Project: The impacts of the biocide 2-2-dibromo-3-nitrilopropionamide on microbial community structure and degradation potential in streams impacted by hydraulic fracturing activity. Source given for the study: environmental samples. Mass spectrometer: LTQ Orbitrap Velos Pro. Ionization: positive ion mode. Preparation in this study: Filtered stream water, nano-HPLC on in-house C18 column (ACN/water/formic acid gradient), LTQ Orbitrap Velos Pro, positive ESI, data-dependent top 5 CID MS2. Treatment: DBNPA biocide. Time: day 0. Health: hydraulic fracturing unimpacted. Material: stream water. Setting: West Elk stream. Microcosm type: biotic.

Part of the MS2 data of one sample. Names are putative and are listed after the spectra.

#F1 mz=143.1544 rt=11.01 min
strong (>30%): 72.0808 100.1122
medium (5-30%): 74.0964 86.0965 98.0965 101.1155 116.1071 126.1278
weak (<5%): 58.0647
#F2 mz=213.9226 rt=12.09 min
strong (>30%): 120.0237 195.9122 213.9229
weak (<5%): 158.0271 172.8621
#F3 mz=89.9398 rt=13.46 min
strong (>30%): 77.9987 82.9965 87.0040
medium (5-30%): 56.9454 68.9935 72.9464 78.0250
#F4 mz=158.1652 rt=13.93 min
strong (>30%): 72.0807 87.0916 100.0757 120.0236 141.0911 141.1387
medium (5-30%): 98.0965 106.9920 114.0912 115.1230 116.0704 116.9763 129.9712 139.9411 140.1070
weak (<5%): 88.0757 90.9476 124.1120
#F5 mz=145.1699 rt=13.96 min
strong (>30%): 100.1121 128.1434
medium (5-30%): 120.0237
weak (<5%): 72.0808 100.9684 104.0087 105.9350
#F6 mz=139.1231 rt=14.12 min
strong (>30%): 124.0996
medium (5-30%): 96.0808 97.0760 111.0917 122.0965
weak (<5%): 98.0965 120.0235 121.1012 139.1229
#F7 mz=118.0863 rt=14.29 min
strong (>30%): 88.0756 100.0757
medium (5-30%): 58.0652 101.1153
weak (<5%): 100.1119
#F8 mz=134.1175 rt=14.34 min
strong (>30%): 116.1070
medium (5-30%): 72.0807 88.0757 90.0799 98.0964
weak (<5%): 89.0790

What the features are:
F1 (143.1544): Ion formula C8H19N2+; adduct and structure open.
Peak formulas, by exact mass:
  72.0808: C4H10N+ (loss of C4H9N)
  74.0964: C4H12N+ (loss of C4H7N)
  86.0965: C5H12N+ (loss of C3H7N)
  98.0965: C6H12N+ (loss of C2H7N)
  100.1122: C6H14N+ (loss of C2H5N)
  126.1278: C8H16N+ (loss of NH3)
F2 (213.9226): Likely formula C5H2Cl3NO2 ([M+H]+, ion C5H3Cl3NO2+). (p = 0.91).
Peak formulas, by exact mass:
  195.9122: C5HCl3NO+ (loss of H2O)
  213.9229: precursor
Possible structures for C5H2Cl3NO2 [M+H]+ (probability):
  0.27 3,4,5-trichloro-1H-pyrrole-2-carboxylic acid, O=C(O)c1[nH]c(Cl)c(Cl)c1Cl
  0.14 3,4,5-trichloro-6-hydroxy-1H-pyridin-2-one, O=c1[nH]c(O)c(Cl)c(Cl)c1Cl
  0.04 3,5,6-trichloro-4-hydroxy-1H-pyridin-2-one, O=c1[nH]c(Cl)c(Cl)c(O)c1Cl
  0.55 not listed
F3 (89.9398): No annotation.
F4 (158.1652): Likely formula C8H19N3 ([M+H]+, ion C8H20N3+).
Peak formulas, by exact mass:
  72.0807: C4H10N+ (loss of C4H10N2)
  87.0916: C4H11N2+ (loss of C4H9N)
  98.0965: C6H12N+ (loss of C2H8N2)
  115.1230: C6H15N2+ (loss of C2H5N)
  141.1387: C8H17N2+ (loss of NH3)
Possible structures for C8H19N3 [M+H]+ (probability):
  0.09 1,4,7-Triazacycloundecane, C1CCNCCNCCNC1
  0.05 N=CCCCNCCCCN (in silico)
  0.86 not listed
F5 (145.1699): Likely formula C8H20N2 ([M+H]+, ion C8H21N2+). Likely class: Organonitrogen compounds.
Peak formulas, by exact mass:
  100.1121: C6H14N+ (loss of C2H7N)
  128.1434: C8H18N+ (loss of NH3)
F6 (139.1231): Ion formula C8H15N2+; adduct and structure open.
Peak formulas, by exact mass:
  96.0808: C6H10N+ (loss of C2H5N)
  97.0760: C5H9N2+ (loss of C3H6)
  111.0917: C6H11N2+ (loss of C2H4)
  122.0965: C8H12N+ (loss of NH3)
  139.1229: precursor
F7 (118.0863): Ion formula C5H12NO2+; adduct and structure open. (p = 1.00).
Peak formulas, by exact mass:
  58.0652: C3H8N+ (loss of C2H4O2)
  88.0756: C4H10NO+ (loss of CH2O)
  100.0757: C5H10NO+ (loss of H2O)
F8 (134.1175): Likely formula C6H15NO2 ([M+H]+, ion C6H16NO2+). Likely class: Organonitrogen compounds. (p = 0.96).
Peak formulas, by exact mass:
  72.0807: C4H10N+ (loss of C2H6O2)
  88.0757: C4H10NO+ (loss of C2H6O)
  98.0964: C6H12N+ (loss of 2 H2O)
  116.1070: C6H14NO+ (loss of H2O)
